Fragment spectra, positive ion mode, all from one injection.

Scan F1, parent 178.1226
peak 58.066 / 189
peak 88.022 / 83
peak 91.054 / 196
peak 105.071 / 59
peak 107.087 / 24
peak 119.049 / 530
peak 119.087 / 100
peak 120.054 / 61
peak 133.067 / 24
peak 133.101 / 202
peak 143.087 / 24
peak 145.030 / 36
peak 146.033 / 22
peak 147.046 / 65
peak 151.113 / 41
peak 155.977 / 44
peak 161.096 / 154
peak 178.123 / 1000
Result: Composition C11H16NO+; not identified further. (p = 1.00). RT 2.5 min.
Ranked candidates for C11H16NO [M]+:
- 0.08 (3-formylphenyl)methyl-trimethylazanium, C[N+](C)(C)Cc1cccc(C=O)c1
- 0.05 (2-formylphenyl)methyl-trimethylazanium, C[N+](C)(C)Cc1ccccc1C=O
- 0.87 other
Fragment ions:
- 58.066: C3H8N+
- 91.054: C7H7+ loss of C4H9NO
- 107.087: C8H11+ loss of C3H5NO
- 119.049: C8H7O+ loss of C3H9N
- 133.101: C10H13+ loss of CH3NO
- 161.096: C11H13O+ loss of NH3
- 178.123: C11H16NO+ precursor

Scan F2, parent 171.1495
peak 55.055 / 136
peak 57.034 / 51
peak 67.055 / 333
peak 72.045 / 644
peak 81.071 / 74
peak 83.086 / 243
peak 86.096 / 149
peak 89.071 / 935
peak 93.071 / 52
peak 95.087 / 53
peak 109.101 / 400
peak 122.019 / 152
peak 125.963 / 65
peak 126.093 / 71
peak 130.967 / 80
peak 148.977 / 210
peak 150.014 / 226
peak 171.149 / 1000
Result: C9H19N2O+; most likely C9H18N2O as [M+H]+. No structure assigned. (p = 0.93). RT 2.6 min.
Fragment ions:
- 55.055: C4H7+
- 57.034: C3H5O+
- 67.055: C5H7+
- 72.045: C3H6NO+ loss of C6H13N
- 81.071: C6H9+ loss of C3H10N2O
- 83.086: C6H11+ loss of C3H8N2O
- 86.096: C5H12N+ loss of C4H7NO
- 89.071: C3H9N2O+ loss of C6H10
- 93.071: C7H9+ loss of C2H10N2O
- 95.087: C7H11+ loss of C2H8N2O
- 109.101: C8H13+ loss of CH6N2O
- 171.149: C9H19N2O+ precursor

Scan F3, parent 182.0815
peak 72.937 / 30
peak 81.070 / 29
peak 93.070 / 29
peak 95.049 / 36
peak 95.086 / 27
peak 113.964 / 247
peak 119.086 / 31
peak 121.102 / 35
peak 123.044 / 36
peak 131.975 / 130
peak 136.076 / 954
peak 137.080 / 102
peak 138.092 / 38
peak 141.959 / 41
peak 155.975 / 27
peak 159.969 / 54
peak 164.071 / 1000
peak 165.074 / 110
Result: C9H12NO3+; most likely C9H11NO3 as [M+H]+. No structure assigned. (p = 0.90). RT 2.7 min.
Fragment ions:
- 136.076: C8H10NO+ loss of CH2O2
- 164.071: C9H10NO2+ loss of H2O

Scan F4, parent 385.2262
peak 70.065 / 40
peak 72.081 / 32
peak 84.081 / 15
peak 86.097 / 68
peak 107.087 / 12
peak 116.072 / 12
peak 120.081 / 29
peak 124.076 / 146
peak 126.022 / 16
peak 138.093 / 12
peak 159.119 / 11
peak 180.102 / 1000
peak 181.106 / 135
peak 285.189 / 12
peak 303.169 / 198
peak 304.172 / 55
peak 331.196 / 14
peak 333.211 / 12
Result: Unassigned. RT 2.7 min.

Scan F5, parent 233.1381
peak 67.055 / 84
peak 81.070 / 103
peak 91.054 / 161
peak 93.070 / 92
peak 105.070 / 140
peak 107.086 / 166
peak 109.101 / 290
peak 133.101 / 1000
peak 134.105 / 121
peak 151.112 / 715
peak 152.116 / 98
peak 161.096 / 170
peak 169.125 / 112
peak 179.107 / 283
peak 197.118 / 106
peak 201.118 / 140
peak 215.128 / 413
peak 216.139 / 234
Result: C11H21O5+; most likely C11H20O5 as [M+H]+. No structure assigned. (p = 0.97). RT 2.8 min.
Ranked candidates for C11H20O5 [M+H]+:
- 0.45 3-hydroxyundecanedioic acid, O=C(O)CCCCCCCC(O)CC(=O)O
- 0.55 other
Fragment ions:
- 67.055: C5H7+
- 81.070: C6H9+
- 91.054: C7H7+
- 93.070: C7H9+
- 105.070: C8H9+
- 107.086: C8H11+
- 109.101: C8H13+
- 133.101: C10H13+
- 151.112: C10H15O+ loss of CH6O4
- 161.096: C11H13O+ loss of H8O4
- 179.107: C11H15O2+ loss of 3 H2O
- 197.118: C11H17O3+ loss of 2 H2O
- 215.128: C11H19O4+ loss of H2O

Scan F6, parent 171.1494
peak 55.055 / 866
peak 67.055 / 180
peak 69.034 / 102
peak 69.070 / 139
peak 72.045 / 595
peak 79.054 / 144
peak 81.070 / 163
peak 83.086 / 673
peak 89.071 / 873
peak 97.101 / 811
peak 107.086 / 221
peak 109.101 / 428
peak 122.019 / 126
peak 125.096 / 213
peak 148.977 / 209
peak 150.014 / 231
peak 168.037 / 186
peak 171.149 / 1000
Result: Composition C9H19N2O+; not identified further. (p = 0.99). RT 2.8 min.
Fragment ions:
- 55.055: C4H7+
- 67.055: C5H7+
- 69.034: C4H5O+
- 69.070: C5H9+
- 72.045: C3H6NO+ loss of C6H13N
- 79.054: C6H7+ loss of C3H12N2O
- 81.070: C6H9+ loss of C3H10N2O
- 83.086: C6H11+ loss of C3H8N2O
- 89.071: C3H9N2O+ loss of C6H10
- 97.101: C7H13+ loss of C2H6N2O
- 107.086: C8H11+ loss of CH8N2O
- 109.101: C8H13+ loss of CH6N2O
- 125.096: C8H13O+ loss of CH6N2
- 171.149: C9H19N2O+ precursor

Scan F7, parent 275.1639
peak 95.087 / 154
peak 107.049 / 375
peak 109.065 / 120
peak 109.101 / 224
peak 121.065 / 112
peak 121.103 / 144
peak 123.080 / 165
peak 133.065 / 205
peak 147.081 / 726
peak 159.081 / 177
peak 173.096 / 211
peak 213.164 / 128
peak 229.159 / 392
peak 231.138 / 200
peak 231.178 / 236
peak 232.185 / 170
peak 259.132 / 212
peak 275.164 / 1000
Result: Composition C17H23O3+; not identified further. (p = 1.00). RT 3.0 min.
Fragment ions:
- 95.087: C7H11+
- 107.049: C7H7O+
- 109.065: C7H9O+
- 109.101: C8H13+
- 121.065: C8H9O+
- 123.080: C8H11O+
- 133.065: C9H9O+
- 147.081: C10H11O+
- 159.081: C11H11O+
- 173.096: C12H13O+
- 213.164: C16H21+ loss of CH2O3
- 229.159: C16H21O+ loss of CH2O2
- 231.138: C15H19O2+ loss of C2H4O
- 259.132: C16H19O3+ loss of CH4
- 275.164: C17H23O3+ precursor

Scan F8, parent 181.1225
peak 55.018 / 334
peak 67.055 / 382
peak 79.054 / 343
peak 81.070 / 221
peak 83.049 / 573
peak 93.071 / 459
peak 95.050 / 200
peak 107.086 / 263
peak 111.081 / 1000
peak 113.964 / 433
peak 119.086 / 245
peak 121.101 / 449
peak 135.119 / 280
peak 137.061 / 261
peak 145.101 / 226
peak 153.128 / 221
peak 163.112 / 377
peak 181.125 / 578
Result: Unassigned. RT 3.1 min.

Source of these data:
Organism: Mus musculus
Instrument: Q-Exactive
Preparation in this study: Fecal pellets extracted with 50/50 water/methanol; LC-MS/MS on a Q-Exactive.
Material: feces
Medium: high-fat diet
Time: collection 16
Treatment: intermittent hypoxia (IHH)
Genotype: LDLR knockout
Cage: 1
Extract: 50/50 water/methanol
Dose: 8 weeks
Latitude and longitude as deposited: 32.84 N, 117.26 W
Setting: In chamber
Data set: Mouse Fecal Metabolites
MassIVE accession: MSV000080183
